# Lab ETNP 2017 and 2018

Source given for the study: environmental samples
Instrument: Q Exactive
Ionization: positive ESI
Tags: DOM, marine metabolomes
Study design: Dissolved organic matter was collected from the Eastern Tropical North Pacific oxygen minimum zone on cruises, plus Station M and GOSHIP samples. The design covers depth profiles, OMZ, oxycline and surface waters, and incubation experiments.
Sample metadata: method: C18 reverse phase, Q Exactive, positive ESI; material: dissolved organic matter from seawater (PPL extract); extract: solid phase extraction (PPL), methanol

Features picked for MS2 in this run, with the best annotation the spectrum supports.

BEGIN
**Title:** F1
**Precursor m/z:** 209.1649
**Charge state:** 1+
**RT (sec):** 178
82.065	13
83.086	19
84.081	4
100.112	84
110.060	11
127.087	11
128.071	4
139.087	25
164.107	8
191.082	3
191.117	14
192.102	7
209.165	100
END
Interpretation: Composition C12H21N2O+; not identified further.
Assigned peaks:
- 82.065: C5H8N+
- 83.086: C6H11+
- 84.081: C5H10N+
- 100.112: C6H14N+
- 110.060: C6H8NO+
- 127.087: C6H11N2O+
- 139.087: C7H11N2O+
- 164.107: C10H14NO+
- 209.165: C12H21N2O+ precursor

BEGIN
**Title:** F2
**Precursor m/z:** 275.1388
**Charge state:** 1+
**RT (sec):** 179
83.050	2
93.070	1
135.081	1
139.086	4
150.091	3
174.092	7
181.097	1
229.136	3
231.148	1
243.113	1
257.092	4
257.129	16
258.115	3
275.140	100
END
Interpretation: Composition C15H19N2O3+; not identified further.
Assigned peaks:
- 83.050: C5H7O+
- 93.070: C7H9+
- 139.086: C7H11N2O+
- 150.091: C9H12NO+
- 174.092: C11H12NO+
- 181.097: C9H13N2O2+
- 231.148: C14H19N2O+
- 243.113: C14H15N2O2+
- 257.129: C15H17N2O2+
- 275.140: C15H19N2O3+ precursor

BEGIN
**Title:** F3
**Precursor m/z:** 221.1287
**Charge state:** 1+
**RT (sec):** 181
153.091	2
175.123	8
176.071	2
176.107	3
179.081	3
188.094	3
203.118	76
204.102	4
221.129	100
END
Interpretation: Likely formula C12H16N2O2 ([M+H]+, ion C12H17N2O2+).
Assigned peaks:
- 175.123: C11H15N2+
- 203.118: C12H15N2O+
- 204.102: C12H14NO2+
- 221.129: C12H17N2O2+ precursor

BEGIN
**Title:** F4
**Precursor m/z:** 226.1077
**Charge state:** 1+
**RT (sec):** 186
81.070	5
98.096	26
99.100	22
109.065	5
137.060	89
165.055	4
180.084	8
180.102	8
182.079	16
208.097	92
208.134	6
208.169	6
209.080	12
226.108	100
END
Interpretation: Likely formula C11H15NO4 ([M+H]+, ion C11H16NO4+).
Assigned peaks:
- 81.070: C6H9+
- 98.096: C6H12N+
- 109.065: C7H9O+
- 137.060: C8H9O2+
- 165.055: C9H9O3+
- 180.102: C10H14NO2+
- 208.097: C11H14NO3+
- 209.080: C11H13O4+
- 226.108: C11H16NO4+ precursor

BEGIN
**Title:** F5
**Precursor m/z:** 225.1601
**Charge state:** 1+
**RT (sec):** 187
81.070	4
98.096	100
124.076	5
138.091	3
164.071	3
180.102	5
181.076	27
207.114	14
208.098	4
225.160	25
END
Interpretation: Composition C12H21N2O2+; not identified further.
Assigned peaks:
- 98.096: C6H12N+
- 124.076: C7H10NO+
- 180.102: C10H14NO2+
- 225.160: C12H21N2O2+ precursor

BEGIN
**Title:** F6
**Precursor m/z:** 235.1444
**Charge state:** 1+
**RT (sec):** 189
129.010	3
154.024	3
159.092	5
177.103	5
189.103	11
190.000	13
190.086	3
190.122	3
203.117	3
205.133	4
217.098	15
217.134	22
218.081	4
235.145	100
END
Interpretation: Composition C13H19N2O2+; not identified further.
Assigned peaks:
- 159.092: C10H11N2+
- 177.103: C10H13N2O+
- 189.103: C11H13N2O+
- 190.086: C11H12NO2+
- 190.122: C12H16NO+
- 203.117: C12H15N2O+
- 205.133: C12H17N2O+
- 217.134: C13H17N2O+
- 235.145: C13H19N2O2+ precursor

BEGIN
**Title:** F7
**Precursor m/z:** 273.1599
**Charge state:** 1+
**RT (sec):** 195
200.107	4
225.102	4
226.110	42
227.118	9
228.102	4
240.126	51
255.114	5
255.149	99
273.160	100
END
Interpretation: Composition C16H21N2O2+; not identified further.
Assigned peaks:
- 226.110: C14H14N2O+•
- 227.118: C14H15N2O+
- 240.126: C15H16N2O+•
- 255.149: C16H19N2O+
- 273.160: C16H21N2O2+ precursor

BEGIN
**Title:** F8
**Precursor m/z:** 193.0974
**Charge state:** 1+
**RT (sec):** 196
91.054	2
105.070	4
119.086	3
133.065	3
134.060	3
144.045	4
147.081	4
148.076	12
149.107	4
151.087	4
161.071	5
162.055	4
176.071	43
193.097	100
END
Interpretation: Composition C10H13N2O2+; not identified further.
Assigned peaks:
- 91.054: C7H7+
- 105.070: C8H9+
- 119.086: C9H11+
- 133.065: C9H9O+
- 134.060: C8H8NO+
- 144.045: C9H6NO+
- 148.076: C9H10NO+
- 149.107: C9H13N2+
- 151.087: C8H11N2O+
- 161.071: C9H9N2O+
- 162.055: C9H8NO2+
- 176.071: C10H10NO2+
- 193.097: C10H13N2O2+ precursor

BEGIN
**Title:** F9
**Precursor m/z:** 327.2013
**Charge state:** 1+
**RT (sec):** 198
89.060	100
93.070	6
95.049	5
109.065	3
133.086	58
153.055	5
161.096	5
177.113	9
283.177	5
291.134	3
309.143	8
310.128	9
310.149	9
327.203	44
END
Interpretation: [M+H]+ of C14H30O8: heptaethylene glycol, OCCOCCOCCOCCOCCOCCOCCO. Likely class: Organooxygen compounds.
Ranked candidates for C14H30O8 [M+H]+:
- heptaethylene glycol, OCCOCCOCCOCCOCCOCCOCCO 92%
- not listed 8%
Assigned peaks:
- 89.060: C4H9O2+
- 93.070: C7H9+
- 95.049: C6H7O+
- 153.055: C8H9O3+
- 161.096: C11H13O+
- 177.113: C8H17O4+
- 327.203: C14H31O8+ precursor

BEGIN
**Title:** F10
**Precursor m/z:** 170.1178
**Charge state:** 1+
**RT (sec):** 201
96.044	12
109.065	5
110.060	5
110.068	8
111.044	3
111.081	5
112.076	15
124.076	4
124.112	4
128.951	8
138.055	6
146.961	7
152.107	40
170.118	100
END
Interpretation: Likely formula C9H15NO2 ([M+H]+, ion C9H16NO2+).
Assigned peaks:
- 96.044: C5H6NO+
- 109.065: C7H9O+
- 110.060: C6H8NO+
- 111.044: C6H7O2+
- 111.081: C7H11O+
- 112.076: C6H10NO+
- 124.076: C7H10NO+
- 124.112: C8H14N+
- 152.107: C9H14NO+
- 170.118: C9H16NO2+ precursor

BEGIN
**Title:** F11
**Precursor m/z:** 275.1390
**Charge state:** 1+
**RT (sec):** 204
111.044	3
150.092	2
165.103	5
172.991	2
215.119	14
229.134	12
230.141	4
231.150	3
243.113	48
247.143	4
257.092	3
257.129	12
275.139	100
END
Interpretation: Composition C15H19N2O3+; not identified further.
Assigned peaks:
- 111.044: C6H7O2+
- 150.092: C9H12NO+
- 165.103: C9H13N2O+
- 215.119: C13H15N2O+
- 229.134: C14H17N2O+
- 231.150: C14H19N2O+
- 243.113: C14H15N2O2+
- 247.143: C14H19N2O2+
- 257.129: C15H17N2O2+
- 275.139: C15H19N2O3+ precursor

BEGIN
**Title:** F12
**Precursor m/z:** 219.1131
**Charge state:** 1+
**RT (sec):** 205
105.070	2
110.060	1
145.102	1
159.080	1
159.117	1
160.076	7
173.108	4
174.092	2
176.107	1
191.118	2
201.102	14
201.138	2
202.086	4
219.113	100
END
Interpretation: Composition C12H15N2O2+; not identified further.
Assigned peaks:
- 105.070: C8H9+
- 110.060: C6H8NO+
- 159.080: C11H11O+
- 160.076: C10H10NO+
- 173.108: C11H13N2+
- 174.092: C11H12NO+
- 176.107: C11H14NO+
- 191.118: C11H15N2O+
- 201.102: C12H13N2O+
- 202.086: C12H12NO2+
- 219.113: C12H15N2O2+ precursor
